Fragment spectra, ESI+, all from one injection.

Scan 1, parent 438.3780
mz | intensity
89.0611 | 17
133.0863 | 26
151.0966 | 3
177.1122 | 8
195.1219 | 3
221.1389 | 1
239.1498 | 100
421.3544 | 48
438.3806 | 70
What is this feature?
C23H52NO6+; most likely C23H48O6 as [M+NH4]+. No structure assigned. RT = 125 s.
Possible structures for C23H48O6 [M+NH4]+ (probability): 2-[2-[2-[2-(2-tridecoxyethoxy)ethoxy]ethoxy]ethoxy]ethanol, CCCCCCCCCCCCCOCCOCCOCCOCCOCCO (0.20) | CCCCCCCCCCCC(C)OCCOCCOCCOCCOCCO (in silico) (0.08) | CC(C)CC(C)CCCC(C)CCOCCOCCOCCOCCOCCO (0.03) | none of these (0.69)
Peaks: 239.1498 = C10H23O6+ | 421.3544 = C23H49O6+ loss of NH3 | 438.3806 = C23H52NO6+ precursor

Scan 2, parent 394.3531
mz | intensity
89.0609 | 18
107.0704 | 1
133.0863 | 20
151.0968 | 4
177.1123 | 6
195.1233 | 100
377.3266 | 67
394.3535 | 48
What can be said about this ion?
C21H48NO5+; most likely C21H44O5 as [M+NH4]+. No structure assigned. RT = 128 s.
Possible structures for C21H44O5 [M+NH4]+ (probability): 2-[2-[2-(2-tridecoxyethoxy)ethoxy]ethoxy]ethanol, CCCCCCCCCCCCCOCCOCCOCCOCCO (0.26) | 2-[2-[2-[2-(11-methyldodecoxy)ethoxy]ethoxy]ethoxy]ethanol, CC(C)CCCCCCCCCCOCCOCCOCCOCCO (0.03) | none of these (0.71)
Peaks: 195.1233 = C8H19O5+ | 377.3266 = C21H45O5+ loss of NH3 | 394.3535 = C21H48NO5+ precursor

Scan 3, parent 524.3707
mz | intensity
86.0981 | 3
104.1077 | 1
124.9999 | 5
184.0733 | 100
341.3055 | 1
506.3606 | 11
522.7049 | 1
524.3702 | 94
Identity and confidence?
Composition C26H55NO7P+; not identified further. RT = 129 s.
Peaks: 124.9999 = C2H6O4P+ | 184.0733 = C5H15NO4P+ | 506.3606 = C26H53NO6P+ loss of H2O | 524.3702 = C26H55NO7P+ precursor

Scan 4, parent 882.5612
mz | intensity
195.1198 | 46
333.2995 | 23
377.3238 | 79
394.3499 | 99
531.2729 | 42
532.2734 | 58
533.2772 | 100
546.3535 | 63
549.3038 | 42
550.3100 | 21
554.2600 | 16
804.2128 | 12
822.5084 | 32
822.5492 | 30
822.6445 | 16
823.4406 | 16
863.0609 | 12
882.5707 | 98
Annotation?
No annotation. RT = 132 s

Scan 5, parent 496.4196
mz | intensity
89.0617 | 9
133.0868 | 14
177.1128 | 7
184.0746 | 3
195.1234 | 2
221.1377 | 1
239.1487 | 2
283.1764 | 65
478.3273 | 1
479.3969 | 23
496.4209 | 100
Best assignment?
C26H58NO7+; most likely C26H54O7 as [M+NH4]+. No structure assigned. RT = 148 s.
Possible structures for C26H54O7 [M+NH4]+ (probability): 3,6,9,12,15,18-Hexaoxadotriacontan-1-ol, CCCCCCCCCCCCCCOCCOCCOCCOCCOCCOCCO (0.30) | CCCCCCCCCCCCC(C)OCCOCCOCCOCCOCCOCCO (in silico) (0.07) | none of these (0.63)
Peaks: 283.1764 = C12H27O7+ | 479.3969 = C26H55O7+ loss of NH3 | 496.4209 = C26H58NO7+ precursor

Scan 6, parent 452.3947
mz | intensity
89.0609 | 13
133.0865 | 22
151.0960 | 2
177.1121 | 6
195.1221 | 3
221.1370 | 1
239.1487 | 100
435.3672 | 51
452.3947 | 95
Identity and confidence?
C24H54NO6+; most likely C24H50O6 as [M+NH4]+. No structure assigned. RT = 153 s.
Possible structures for C24H50O6 [M+NH4]+ (probability): CCCCCCCCCCCCCCOCCOCCOCCOCCOCCO (0.43) | CCCCCCCCCCCCC(C)OCCOCCOCCOCCOCCO (in silico) (0.05) | none of these (0.52)
Peaks: 239.1487 = C10H23O6+ | 435.3672 = C24H51O6+ loss of NH3 | 452.3947 = C24H54NO6+ precursor

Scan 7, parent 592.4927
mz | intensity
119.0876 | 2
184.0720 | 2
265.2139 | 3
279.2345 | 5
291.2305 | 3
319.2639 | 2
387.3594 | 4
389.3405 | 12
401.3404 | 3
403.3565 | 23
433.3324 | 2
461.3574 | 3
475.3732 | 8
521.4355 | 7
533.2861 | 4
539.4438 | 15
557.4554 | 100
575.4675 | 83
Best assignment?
C36H66NO5+; most likely C36H62O5 as [M+NH4]+. No structure assigned. RT = 159 s.
Peaks: 389.3405 = C26H45O2+ | 403.3565 = C27H47O2+ | 521.4355 = C36H57O2+ loss of H9NO3 | 557.4554 = C36H61O4+ loss of H2O + NH3 | 575.4675 = C36H63O5+ loss of NH3

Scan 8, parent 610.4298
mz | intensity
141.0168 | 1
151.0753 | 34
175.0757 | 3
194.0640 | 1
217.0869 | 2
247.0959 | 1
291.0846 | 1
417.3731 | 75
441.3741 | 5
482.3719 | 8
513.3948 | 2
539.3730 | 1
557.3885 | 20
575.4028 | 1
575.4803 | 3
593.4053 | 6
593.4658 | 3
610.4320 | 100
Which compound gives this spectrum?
C34H60NO8+; most likely C34H56O8 as [M+NH4]+. No structure assigned. RT = 175 s.
Possible structures for C34H56O8 [M+NH4]+ (probability): Cc1c(OC2OC(C(=O)O)C(O)C(O)C2O)cc2c(c1C)OC(C)(CCCC(C)CCCC(C)CCCC(C)C)CC2 (in silico) (0.19) | none of these (0.81)
Peaks: 151.0753 = C9H11O2+ | 417.3731 = C28H49O2+ | 441.3741 = C30H49O2+ | 482.3719 = C24H52NO8+ | 557.3885 = C34H53O6+ loss of 2 H2O + NH3 | 593.4053 = C34H57O8+ loss of NH3 | 610.4320 = C34H60NO8+ precursor

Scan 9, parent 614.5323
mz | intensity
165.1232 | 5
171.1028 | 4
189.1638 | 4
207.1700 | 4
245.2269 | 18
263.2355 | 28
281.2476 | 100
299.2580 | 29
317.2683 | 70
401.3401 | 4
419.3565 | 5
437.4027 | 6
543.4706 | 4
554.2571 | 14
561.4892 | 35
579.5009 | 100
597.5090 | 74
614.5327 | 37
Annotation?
C36H72NO6+; most likely C36H68O6 as [M+NH4]+. No structure assigned. RT = 180 s.
Peaks: 171.1028 = C9H15O3+ | 245.2269 = C18H29+ | 281.2476 = C18H33O2+ | 299.2580 = C18H35O3+ | 317.2683 = C18H37O4+ | 437.4027 = C28H53O3+ | 561.4892 = C36H65O4+ loss of 2 H2O + NH3 | 579.5009 = C36H67O5+ loss of H2O + NH3 | 597.5090 = C36H69O6+ loss of NH3 | 614.5327 = C36H72NO6+ precursor

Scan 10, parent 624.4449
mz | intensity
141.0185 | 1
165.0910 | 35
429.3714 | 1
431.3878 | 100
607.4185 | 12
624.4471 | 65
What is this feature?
C35H62NO8+; most likely C35H58O8 as [M+NH4]+. No structure assigned. RT = 185 s.
Possible structures for C35H58O8 [M+NH4]+ (probability): Cc1c(C)c2c(c(C)c1OC1OC(C(=O)O)C(O)C(O)C1O)CCC(C)(CCCC(C)CCCC(C)CCCC(C)C)O2 (in silico) (0.23) | none of these (0.77)
Peaks: 165.0910 = C10H13O2+ | 431.3878 = C29H51O2+ | 607.4185 = C35H59O8+ loss of NH3 | 624.4471 = C35H62NO8+ precursor

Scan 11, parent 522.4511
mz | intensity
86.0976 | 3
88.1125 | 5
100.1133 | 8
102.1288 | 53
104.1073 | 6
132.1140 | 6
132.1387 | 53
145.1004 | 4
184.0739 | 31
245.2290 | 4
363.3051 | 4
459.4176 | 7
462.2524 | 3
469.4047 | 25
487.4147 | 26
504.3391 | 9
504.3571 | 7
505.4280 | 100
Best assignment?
Level 4: C32H60NO4+. RT = 201 s.
Peaks: 184.0739 = C9H12O4+• | 469.4047 = C32H53O2+ loss of 2 H2O + NH3 | 487.4147 = C32H55O3+ loss of H2O + NH3 | 505.4280 = C32H57O4+ loss of NH3

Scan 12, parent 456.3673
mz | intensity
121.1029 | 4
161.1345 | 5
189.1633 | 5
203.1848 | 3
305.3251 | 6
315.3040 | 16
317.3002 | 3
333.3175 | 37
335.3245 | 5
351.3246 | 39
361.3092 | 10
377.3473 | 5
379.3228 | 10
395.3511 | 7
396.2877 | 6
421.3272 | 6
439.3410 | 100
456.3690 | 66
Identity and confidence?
Composition C26H50NO5+; not identified further. RT = 238 s.
Peaks: 189.1633 = C14H21+ | 315.3040 = C23H39+ | 333.3175 = C23H41O+ | 351.3246 = C23H43O2+ | 361.3092 = C24H41O2+ loss of C2H9NO3 | 379.3228 = C24H43O3+ loss of C2H7NO2 | 395.3511 = C25H47O3+ loss of CH3NO2 | 439.3410 = C26H47O5+ loss of NH3 | 456.3690 = C26H50NO5+ precursor

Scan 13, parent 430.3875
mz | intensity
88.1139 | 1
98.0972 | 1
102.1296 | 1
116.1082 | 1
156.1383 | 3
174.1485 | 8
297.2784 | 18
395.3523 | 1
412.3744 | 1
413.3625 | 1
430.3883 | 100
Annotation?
C25H52NO4+; most likely C25H51NO4 as [M+H]+. No structure assigned. Class: Fatty Acyls. RT = 241 s.
Possible structures for C25H51NO4 [M+H]+ (probability): CCCCCCCCCCCCCCCC(=O)OC(C)CN(CC(C)O)CC(C)O (in silico) (0.17) | none of these (0.83)
Peaks: 98.0972 = C6H12N+ | 156.1383 = C9H18NO+ | 174.1485 = C9H20NO2+ | 297.2784 = C19H37O2+ | 395.3523 = C25H47O3+ loss of H2O + NH3 | 413.3625 = C25H49O4+ loss of NH3 | 430.3883 = C25H52NO4+ precursor

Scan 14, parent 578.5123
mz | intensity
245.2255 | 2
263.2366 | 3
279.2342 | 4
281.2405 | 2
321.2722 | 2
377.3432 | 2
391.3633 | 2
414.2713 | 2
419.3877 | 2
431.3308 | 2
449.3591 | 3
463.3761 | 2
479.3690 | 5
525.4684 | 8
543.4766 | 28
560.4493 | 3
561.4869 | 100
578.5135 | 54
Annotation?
C36H68NO4+; most likely C36H64O4 as [M+NH4]+. No structure assigned. RT = 261 s.
Possible structures for C36H64O4 [M+NH4]+ (probability): CCCCCCC1C=CC(CCCCCCCC(=O)O)C(C=CCCCCCCCC(=O)O)C1CCCCCC (0.30) | CCCCCC=CCC1C(CCCCCC)C=CC(CCCCCCCC(=O)O)C1CCCCCCCC(=O)O (0.13) | CCCCCC1C=CC(CCCCCCCCC(=O)O)C(C=CCCCCCCCCC(=O)O)C1CCCCC (0.09) | none of these (0.48)
Peaks: 279.2342 = C18H31O2+ | 525.4684 = C36H61O2+ loss of 2 H2O + NH3 | 543.4766 = C36H63O3+ loss of H2O + NH3 | 561.4869 = C36H65O4+ loss of NH3 | 578.5135 = C36H68NO4+ precursor

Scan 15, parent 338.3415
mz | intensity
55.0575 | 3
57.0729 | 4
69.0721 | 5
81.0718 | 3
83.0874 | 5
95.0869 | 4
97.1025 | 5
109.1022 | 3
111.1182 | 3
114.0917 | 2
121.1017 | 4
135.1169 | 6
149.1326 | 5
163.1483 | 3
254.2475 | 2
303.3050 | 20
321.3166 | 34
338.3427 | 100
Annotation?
Composition C22H44NO+; not identified further. RT = 266 s.
Peaks: 97.1025 = C7H13+ | 109.1022 = C8H13+ | 114.0917 = C6H12NO+ | 121.1017 = C9H13+ | 135.1169 = C10H15+ | 149.1326 = C11H17+ | 163.1483 = C12H19+ | 254.2475 = C16H32NO+ loss of C6H12 | 303.3050 = C22H39+ loss of H2O + NH3 | 321.3166 = C22H41O+ loss of NH3 | 338.3427 = C22H44NO+ precursor

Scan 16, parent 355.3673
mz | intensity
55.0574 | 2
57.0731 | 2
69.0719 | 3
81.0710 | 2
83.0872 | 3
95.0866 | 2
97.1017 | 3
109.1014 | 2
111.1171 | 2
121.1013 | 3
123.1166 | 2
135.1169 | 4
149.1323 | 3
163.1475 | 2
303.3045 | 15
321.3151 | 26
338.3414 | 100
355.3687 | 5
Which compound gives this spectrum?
Tentative composition C22H47N2O+. RT = 269 s.
Peaks: 135.1169 = C10H15+ | 338.3414 = C22H44NO+ loss of NH3 | 355.3687 = C22H47N2O+ precursor

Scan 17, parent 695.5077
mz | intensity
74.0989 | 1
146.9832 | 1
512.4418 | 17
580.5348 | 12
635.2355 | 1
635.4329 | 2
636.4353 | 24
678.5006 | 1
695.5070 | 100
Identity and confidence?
Lipid SM 32:2;O2 (C37H73N2O6P, [M+Na]+); chains and positions are not fixed. RT = 270 s.
Peaks: 636.4353 = C34H64NNaO6P+ loss of C3H9N | 695.5070 = C37H73N2NaO6P+ precursor

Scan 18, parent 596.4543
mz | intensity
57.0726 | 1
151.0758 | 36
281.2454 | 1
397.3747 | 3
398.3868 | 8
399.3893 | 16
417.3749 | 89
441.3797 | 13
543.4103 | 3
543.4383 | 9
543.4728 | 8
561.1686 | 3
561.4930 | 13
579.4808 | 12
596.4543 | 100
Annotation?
C34H62NO7+; most likely C34H58O7 as [M+NH4]+. No structure assigned. RT = 280 s.
Possible structures for C34H58O7 [M+NH4]+ (probability): Cc1c(OC2OC(CO)C(O)C(O)C2O)cc2c(c1C)OC(C)(CCCC(C)CCCC(C)CCCC(C)C)CC2 (in silico) (0.08) | Cc1c(C)c2c(c(C3OC(CO)C(O)C(O)C3O)c1O)CCC(C)(CCCC(C)CCCC(C)CCCC(C)C)O2 (0.05) | none of these (0.87)
Peaks: 151.0758 = C9H11O2+ | 399.3893 = C28H49N+• | 417.3749 = C28H49O2+ | 596.4543 = C34H62NO7+ precursor

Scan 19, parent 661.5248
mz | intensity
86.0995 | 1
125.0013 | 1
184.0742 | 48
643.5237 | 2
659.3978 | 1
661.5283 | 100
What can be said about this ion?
sphingomyelin; SM 31:1;O2; C36H73N2O6P; [M+H]+. RT = 282 s.
Peaks: 184.0742 = C5H15NO4P+ | 661.5283 = C36H74N2O6P+ precursor

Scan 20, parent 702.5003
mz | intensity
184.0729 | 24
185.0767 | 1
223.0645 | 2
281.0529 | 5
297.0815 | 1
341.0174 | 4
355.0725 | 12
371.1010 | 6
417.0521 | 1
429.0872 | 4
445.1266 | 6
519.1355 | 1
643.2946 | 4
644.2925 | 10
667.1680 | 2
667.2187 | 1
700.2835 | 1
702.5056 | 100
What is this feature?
Not annotated. RT = 295 s

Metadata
Species: Rattus norvegicus
Study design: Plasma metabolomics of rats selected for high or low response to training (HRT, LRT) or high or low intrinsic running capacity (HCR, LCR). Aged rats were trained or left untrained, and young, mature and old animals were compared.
Sample: material: plasma; method: RP LC-QTOF
Title: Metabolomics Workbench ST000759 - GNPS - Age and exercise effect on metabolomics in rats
